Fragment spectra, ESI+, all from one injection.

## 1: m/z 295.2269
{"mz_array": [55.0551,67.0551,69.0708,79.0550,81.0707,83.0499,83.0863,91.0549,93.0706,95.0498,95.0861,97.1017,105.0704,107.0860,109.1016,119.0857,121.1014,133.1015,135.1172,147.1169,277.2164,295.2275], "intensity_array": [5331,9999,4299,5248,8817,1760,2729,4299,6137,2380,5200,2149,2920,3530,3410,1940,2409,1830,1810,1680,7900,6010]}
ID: Composition C18H31O3+; not identified further. Energy setting: 27.5.

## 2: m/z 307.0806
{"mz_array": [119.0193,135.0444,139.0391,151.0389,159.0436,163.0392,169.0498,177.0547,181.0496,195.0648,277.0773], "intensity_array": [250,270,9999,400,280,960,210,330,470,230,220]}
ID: [M+H]+, C15H14O7, Oc1cc(C2Oc3cc(O)cc(O)c3CC2O)cc(O)c1O, Epigallocatechin [level 2]. Belongs to Phenylpropanoids and polyketides > Flavonoids. Energy setting: 27.5.

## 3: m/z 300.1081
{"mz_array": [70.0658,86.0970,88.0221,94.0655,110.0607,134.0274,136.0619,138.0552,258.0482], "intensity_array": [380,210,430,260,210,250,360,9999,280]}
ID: Composition C13H18NO7+; not identified further. Energy setting: 27.5.

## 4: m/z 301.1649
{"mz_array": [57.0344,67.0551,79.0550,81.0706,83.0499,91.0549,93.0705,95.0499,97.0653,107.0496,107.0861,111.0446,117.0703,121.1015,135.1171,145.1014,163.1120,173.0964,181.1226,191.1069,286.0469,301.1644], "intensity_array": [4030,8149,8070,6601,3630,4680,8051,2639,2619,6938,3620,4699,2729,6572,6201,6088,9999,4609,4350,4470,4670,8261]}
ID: Composition C15H25O6+; not identified further. Energy setting: 27.5.

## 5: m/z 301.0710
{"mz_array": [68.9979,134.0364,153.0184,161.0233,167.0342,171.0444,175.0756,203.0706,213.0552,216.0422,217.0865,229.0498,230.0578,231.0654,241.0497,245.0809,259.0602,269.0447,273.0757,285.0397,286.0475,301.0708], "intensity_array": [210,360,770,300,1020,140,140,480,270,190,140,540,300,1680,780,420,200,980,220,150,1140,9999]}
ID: Composition C16H13O6+; not identified further. Energy setting: 27.5.

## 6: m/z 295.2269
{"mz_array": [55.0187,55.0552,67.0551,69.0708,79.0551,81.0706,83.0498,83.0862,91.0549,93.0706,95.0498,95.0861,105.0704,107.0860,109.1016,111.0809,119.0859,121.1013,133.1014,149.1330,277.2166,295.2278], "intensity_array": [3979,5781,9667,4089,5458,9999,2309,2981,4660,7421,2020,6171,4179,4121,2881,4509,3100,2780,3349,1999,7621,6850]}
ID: Composition C18H31O3+; not identified further. Energy setting: 27.5.

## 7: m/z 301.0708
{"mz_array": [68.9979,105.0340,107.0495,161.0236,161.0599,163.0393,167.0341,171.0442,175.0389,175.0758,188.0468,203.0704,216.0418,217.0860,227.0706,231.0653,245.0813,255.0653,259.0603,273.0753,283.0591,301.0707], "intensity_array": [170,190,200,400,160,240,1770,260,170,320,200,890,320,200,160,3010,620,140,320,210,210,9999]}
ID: Composition C16H13O6+; not identified further. Energy setting: 27.5.

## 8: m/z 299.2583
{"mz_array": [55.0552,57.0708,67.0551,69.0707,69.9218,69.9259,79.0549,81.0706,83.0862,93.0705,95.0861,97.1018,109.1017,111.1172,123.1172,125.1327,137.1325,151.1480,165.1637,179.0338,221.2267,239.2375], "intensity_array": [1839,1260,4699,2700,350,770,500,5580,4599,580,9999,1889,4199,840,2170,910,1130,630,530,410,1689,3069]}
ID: Composition C18H35O3+; not identified further. Energy setting: 27.5.

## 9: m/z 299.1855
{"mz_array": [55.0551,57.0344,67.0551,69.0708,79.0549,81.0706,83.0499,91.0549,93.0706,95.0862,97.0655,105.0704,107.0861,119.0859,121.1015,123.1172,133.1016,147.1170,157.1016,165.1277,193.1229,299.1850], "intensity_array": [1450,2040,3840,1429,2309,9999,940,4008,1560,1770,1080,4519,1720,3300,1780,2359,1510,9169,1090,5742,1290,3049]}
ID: Composition C16H27O5+; not identified further. Energy setting: 27.5.

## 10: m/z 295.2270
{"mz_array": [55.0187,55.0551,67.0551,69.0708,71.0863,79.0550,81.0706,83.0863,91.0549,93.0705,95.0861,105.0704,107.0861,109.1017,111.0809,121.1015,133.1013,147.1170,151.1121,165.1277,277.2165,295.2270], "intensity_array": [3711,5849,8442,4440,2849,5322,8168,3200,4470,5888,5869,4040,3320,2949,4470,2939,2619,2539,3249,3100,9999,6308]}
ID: Composition C18H31O3+; not identified further. Energy setting: 27.5.

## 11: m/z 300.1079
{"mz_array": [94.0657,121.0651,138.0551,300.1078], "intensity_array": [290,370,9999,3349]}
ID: Composition C13H18NO7+; not identified further. Energy setting: 27.5.

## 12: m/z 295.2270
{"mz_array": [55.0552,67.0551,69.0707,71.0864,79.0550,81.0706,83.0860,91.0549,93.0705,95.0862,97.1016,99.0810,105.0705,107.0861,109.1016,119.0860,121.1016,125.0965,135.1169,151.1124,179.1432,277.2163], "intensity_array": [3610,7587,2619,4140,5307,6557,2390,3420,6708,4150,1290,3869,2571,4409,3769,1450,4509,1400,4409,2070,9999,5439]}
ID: C18H31O3+; most likely C18H30O3 as [M+H]+. No structure assigned. Energy setting: 27.5.

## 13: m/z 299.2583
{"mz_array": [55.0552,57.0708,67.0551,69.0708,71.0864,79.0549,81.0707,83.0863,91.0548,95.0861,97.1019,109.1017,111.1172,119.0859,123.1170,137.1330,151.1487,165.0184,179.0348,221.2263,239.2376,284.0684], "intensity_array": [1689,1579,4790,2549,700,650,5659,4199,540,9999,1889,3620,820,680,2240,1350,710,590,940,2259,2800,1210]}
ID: Composition C18H35O3+; not identified further. Energy setting: 27.5.

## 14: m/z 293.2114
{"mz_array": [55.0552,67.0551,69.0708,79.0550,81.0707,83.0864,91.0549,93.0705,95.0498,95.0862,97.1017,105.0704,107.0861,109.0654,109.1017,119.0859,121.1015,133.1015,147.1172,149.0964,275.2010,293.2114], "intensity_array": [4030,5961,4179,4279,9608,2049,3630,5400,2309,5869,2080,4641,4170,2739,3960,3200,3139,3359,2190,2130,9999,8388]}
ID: Composition C18H29O3+; not identified further. Likely class: Fatty Acyls. Energy setting: 27.5.

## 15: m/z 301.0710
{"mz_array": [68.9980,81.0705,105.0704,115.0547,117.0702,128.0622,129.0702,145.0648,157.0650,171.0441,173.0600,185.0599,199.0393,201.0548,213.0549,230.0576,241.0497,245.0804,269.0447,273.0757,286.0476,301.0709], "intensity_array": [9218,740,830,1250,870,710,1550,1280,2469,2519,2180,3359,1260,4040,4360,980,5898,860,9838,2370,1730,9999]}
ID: Composition C16H13O6+; not identified further. Energy setting: 27.5.

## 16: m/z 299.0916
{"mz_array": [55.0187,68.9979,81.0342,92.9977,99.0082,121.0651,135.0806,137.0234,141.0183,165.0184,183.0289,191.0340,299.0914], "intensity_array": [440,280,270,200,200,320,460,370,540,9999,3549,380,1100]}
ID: Composition C17H15O5+; not identified further. Likely class: Flavonoids. Energy setting: 27.5.

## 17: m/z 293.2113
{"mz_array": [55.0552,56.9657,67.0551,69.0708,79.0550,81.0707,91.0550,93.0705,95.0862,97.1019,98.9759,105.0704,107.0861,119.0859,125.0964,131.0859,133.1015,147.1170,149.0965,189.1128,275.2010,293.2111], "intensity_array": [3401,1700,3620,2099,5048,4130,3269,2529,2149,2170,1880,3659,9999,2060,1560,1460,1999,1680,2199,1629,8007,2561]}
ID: Composition C18H29O3+; not identified further. Likely class: Fatty Acyls. Energy setting: 27.5.

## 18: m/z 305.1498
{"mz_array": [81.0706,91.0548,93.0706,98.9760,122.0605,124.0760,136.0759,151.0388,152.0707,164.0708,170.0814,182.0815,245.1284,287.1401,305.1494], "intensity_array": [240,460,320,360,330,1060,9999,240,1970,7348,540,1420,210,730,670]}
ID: Composition C16H21N2O4+; not identified further. Likely class: Pyridines and derivatives. Energy setting: 27.5.

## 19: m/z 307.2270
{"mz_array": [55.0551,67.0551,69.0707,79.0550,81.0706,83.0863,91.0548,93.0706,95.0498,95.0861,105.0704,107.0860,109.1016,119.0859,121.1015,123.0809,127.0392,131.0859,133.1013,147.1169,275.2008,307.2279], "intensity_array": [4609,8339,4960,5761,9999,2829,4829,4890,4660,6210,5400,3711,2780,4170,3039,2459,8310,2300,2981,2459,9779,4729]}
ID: Composition C19H31O3+; not identified further. Energy setting: 27.5.
Chance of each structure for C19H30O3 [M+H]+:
- 0.10 CCC=CCC1C(=O)C=CC1CCCCCCCC(=O)OC
- 0.90 none of these

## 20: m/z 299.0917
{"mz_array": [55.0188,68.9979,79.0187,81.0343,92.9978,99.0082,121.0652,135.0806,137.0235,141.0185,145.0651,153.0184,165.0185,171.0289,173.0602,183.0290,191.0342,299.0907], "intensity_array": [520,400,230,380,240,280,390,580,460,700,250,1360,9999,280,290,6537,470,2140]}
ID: Composition C17H15O5+; not identified further. Likely class: Flavonoids. Energy setting: 27.5.

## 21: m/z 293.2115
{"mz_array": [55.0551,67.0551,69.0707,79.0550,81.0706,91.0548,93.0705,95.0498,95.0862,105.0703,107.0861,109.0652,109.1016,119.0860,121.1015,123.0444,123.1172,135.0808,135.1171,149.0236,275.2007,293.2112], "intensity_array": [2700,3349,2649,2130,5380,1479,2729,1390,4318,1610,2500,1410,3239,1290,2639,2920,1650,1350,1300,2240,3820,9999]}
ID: Composition C18H29O3+; not identified further. Likely class: Fatty Acyls. Energy setting: 27.5.

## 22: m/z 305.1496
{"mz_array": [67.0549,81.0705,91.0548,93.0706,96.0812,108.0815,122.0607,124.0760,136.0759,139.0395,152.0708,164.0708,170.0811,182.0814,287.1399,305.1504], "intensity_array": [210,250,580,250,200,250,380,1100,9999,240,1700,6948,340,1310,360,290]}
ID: Composition C16H21N2O4+; not identified further. Likely class: Pyridines and derivatives. Energy setting: 27.5.

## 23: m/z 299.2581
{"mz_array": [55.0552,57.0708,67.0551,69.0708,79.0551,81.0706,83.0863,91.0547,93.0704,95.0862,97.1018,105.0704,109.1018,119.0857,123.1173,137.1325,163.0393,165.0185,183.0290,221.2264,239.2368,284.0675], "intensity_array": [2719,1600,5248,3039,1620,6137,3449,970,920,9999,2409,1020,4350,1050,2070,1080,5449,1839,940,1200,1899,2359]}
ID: Composition C18H35O3+; not identified further. Energy setting: 27.5.

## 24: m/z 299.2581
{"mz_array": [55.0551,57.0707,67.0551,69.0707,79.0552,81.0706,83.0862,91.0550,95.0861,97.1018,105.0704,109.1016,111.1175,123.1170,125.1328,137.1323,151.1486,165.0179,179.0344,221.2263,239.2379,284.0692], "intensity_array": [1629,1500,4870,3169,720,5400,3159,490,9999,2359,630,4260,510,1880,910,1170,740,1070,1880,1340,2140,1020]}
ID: Composition C18H35O3+; not identified further. Energy setting: 27.5.

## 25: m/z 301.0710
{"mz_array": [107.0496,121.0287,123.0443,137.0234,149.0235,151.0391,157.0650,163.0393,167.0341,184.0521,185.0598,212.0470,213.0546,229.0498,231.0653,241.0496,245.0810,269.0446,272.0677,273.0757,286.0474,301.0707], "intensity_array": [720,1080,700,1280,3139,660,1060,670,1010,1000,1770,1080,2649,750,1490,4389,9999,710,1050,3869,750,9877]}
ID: Composition C16H13O6+; not identified further. Energy setting: 27.5.

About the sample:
Species named by the depositors: Rhynchosia volubilis
MS platform: Q Exactive
Dataset: Reference metabolome of Rhynchosia volubilis, several tissues, redundant spectra removed
